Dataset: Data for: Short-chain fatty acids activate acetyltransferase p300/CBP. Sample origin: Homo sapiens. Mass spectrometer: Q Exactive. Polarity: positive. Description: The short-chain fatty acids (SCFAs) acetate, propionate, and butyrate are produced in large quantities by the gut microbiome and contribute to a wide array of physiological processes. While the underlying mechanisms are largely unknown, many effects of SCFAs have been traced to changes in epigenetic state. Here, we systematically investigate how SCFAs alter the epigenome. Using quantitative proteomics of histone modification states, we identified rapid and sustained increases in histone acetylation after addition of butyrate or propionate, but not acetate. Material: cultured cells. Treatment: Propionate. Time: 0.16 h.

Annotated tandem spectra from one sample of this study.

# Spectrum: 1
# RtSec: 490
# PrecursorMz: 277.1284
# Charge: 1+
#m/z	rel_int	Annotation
219.0576	35
158.0532	65
157.0500	999	C7H9O4+
157.0135	30
145.0765	36
139.0027	31
134.0604	24
133.0500	151	C5H9O4+
129.0187	74	C5H5O4+
115.0395	41	C5H7O3+
105.0190	46	C3H5O4+
$$$$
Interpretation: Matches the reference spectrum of Triethyl citrate. Formula C12H20O7, ion [M+H]+, structure CCOC(=O)CC(O)(CC(=O)OCC)C(=O)OCC. Isomers are not excluded.

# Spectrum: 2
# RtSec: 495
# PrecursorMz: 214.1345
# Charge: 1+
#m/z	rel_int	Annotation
214.1346	999	C13H16N3+ precursor
212.1187	62
198.1116	18
197.1080	208	C13H13N2+
167.0342	18
157.0136	131
146.0797	60
145.0765	579	C9H9N2+
144.0686	794	C9H8N2+•
143.0608	19
140.0061	42
139.0029	362
111.0083	85
88.0765	18
70.0661	26
68.9981	18
$$$$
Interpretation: Likely formula C13H15N3 ([M+H]+, ion C13H16N3+). Estimated probability 0.99.

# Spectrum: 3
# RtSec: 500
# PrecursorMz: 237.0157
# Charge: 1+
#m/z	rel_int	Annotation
237.0157	999	C10H9N2OS2+ precursor
204.0362	10
203.0278	15	C10H7N2OS+
166.0503	10
141.9782	16	C5H4NS2+
127.0091	87	C5H5NOS+•
126.0014	7
120.0814	7
113.0255	10
112.0221	180	C5H6NS+
111.0143	220	C5H5NS+•
96.0452	5
$$$$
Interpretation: Likely formula C10H8N2OS2 ([M+H]+, ion C10H9N2OS2+). Estimated probability 0.98.
Ranked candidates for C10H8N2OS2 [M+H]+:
- 2-(pyridin-2-yldisulfanyl)pyridin-3-ol, Oc1cccnc1SSc1ccccn1, p=0.30
- 6-(pyridin-2-yldisulfanyl)pyridin-3-ol, Oc1ccc(SSc2ccccn2)nc1, p=0.21
- 6-(pyridin-2-yldisulfanyl)-1H-pyridin-2-one, O=c1cccc(SSc2ccccn2)[nH]1, p=0.03
- other, p=0.46

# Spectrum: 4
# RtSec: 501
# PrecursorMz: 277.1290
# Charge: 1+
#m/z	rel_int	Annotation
219.0577	31
185.0451	24
158.0532	68
157.0500	999	C7H9O4+
157.0137	34
139.0029	30
133.0500	152	C5H9O4+
129.0187	77	C5H5O4+
115.0395	37	C5H7O3+
105.0189	44	C3H5O4+
$$$$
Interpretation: [M+H]+, C12H20O7, CCOC(=O)CC(O)(CC(=O)OCC)C(=O)OCC, Triethyl citrate [level 2]

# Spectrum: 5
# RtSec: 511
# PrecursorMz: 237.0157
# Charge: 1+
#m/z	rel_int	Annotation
237.0158	237	C10H9N2OS2+ precursor
203.0282	47	C10H7N2OS+
188.0408	33
125.0173	119	C5H5N2S+
123.0808	32
114.0181	41
113.0255	78
112.0222	999	C5H6NS+
111.0143	86
$$$$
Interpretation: Likely formula C10H8N2OS2 ([M+H]+, ion C10H9N2OS2+). Class: Pyridines and derivatives. Estimated probability 0.95.
Ranked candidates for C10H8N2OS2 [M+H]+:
- 2-(pyridin-2-yldisulfanyl)pyridin-3-ol, Oc1cccnc1SSc1ccccn1, p=0.46
- 6-(pyridin-2-yldisulfanyl)pyridin-3-ol, Oc1ccc(SSc2ccccn2)nc1, p=0.13
- other, p=0.41

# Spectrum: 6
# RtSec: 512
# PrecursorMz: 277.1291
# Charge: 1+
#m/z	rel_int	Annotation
219.0574	38
158.0532	66
157.0499	999	C7H9O4+
157.0136	30
139.0029	29
133.0499	153	C5H9O4+
129.0186	70	C5H5O4+
115.0394	39	C5H7O3+
105.0189	52	C3H5O4+
$$$$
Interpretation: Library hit: Triethyl citrate; C12H20O7; [M+H]+; CCOC(=O)CC(O)(CC(=O)OCC)C(=O)OCC. A positional isomer or stereoisomer could give the same spectrum. Compound class: Carboxylic acids and derivatives.

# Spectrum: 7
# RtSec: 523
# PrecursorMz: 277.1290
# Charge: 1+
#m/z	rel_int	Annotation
219.0576	43
185.0449	22
158.0532	74
157.0499	999	C7H9O4+
157.0135	31
139.0030	26
133.0499	153	C5H9O4+
129.0187	70	C5H5O4+
115.0395	39	C5H7O3+
105.0189	48	C3H5O4+
$$$$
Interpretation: Level 2: Triethyl citrate | C12H20O7 | [M+H]+ | CCOC(=O)CC(O)(CC(=O)OCC)C(=O)OCC. (Carboxylic acids and derivatives)

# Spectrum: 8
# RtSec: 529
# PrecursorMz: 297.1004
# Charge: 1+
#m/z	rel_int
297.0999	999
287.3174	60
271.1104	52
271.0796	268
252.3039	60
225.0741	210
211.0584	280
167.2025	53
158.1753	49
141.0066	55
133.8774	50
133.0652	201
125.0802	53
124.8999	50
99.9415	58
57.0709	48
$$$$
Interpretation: Not annotated.

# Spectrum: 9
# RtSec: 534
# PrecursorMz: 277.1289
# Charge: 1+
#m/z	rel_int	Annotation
219.0575	38
158.0532	71
157.0499	999	C7H9O4+
157.0135	27
139.0028	33
133.0499	153	C5H9O4+
129.0187	73	C5H5O4+
115.0394	40	C5H7O3+
105.0189	50	C3H5O4+
$$$$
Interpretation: Neutral formula C12H20O7 ([M+H]+); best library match Triethyl citrate, SMILES CCOC(=O)CC(O)(CC(=O)OCC)C(=O)OCC. Compound class: Carboxylic acids and derivatives.

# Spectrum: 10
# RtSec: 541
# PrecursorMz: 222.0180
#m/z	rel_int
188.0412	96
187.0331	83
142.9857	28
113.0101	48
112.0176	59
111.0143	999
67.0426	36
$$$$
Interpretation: Unknown.

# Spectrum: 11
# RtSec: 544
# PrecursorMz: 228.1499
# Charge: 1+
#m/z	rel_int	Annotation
228.1503	999	C14H18N3+ precursor
211.1238	84	C14H15N2+
146.0797	88
145.0766	931	C9H9N2+
144.0687	656	C9H8N2+•
84.0817	70	C5H10N+
$$$$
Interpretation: Likely formula C14H17N3 ([M+H]+, ion C14H18N3+). Class: Quinolines and derivatives. Estimated probability 0.99.

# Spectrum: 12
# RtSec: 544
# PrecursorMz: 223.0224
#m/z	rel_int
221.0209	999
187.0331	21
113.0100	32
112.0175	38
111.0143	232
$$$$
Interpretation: No confident match or formula.

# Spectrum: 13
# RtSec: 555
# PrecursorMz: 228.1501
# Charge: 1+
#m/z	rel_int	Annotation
228.1503	999	C14H18N3+ precursor
211.1238	61	C14H15N2+
146.0797	57
145.0766	776	C9H9N2+
144.0687	590	C9H8N2+•
84.0817	61	C5H10N+
$$$$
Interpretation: Likely formula C14H17N3 ([M+H]+, ion C14H18N3+). Class: Quinolines and derivatives. Estimated probability 0.99.

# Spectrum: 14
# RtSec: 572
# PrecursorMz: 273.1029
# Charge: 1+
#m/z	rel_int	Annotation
273.1028	999	C18H13N2O+ precursor
271.1058	5
270.1031	6
255.0921	6	C18H11N2+
246.1115	6
245.1078	65	C17H13N2+
128.0498	6	C9H6N+
$$$$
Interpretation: Ion formula probably C18H13N2O+. Estimated probability 0.68.

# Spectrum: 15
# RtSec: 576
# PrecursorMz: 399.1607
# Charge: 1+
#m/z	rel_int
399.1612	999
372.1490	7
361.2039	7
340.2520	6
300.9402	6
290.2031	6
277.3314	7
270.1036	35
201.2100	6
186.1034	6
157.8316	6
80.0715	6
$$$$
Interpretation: Unassigned.

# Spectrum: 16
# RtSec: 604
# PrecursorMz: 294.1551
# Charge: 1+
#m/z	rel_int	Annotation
277.2171	159
221.1174	44
219.0572	44
203.0922	32
198.0560	31
193.1233	27
159.0731	29
158.0533	112
157.0500	999	C7H9O4+
137.0968	31
133.1015	35
123.0808	43	C8H11O+
109.1019	48	C8H13+
95.0863	117	C7H11+
92.0433	36
83.0863	26
81.0709	55	C6H9+
69.0707	48	C5H9+
67.0552	32
66.9822	26
57.0709	101	C4H9+
$$$$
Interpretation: [M+NH4]+ of C12H20O7: Triethyl citrate, CCOC(=O)CC(O)(CC(=O)OCC)C(=O)OCC. Class: Carboxylic acids and derivatives. Estimated probability 0.90.
Ranked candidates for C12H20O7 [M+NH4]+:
- Triethyl citrate, CCOC(=O)CC(O)(CC(=O)OCC)C(=O)OCC, p=0.90
- other, p=0.10

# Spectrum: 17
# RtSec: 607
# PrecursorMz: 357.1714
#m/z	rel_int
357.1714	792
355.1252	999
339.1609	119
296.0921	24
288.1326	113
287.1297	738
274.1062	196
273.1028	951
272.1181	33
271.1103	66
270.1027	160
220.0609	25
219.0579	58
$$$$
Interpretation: Unknown.

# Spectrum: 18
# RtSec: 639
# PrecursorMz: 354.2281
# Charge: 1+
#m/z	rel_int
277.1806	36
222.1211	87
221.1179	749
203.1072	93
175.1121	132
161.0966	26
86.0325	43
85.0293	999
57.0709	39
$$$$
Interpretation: No confident match or formula.
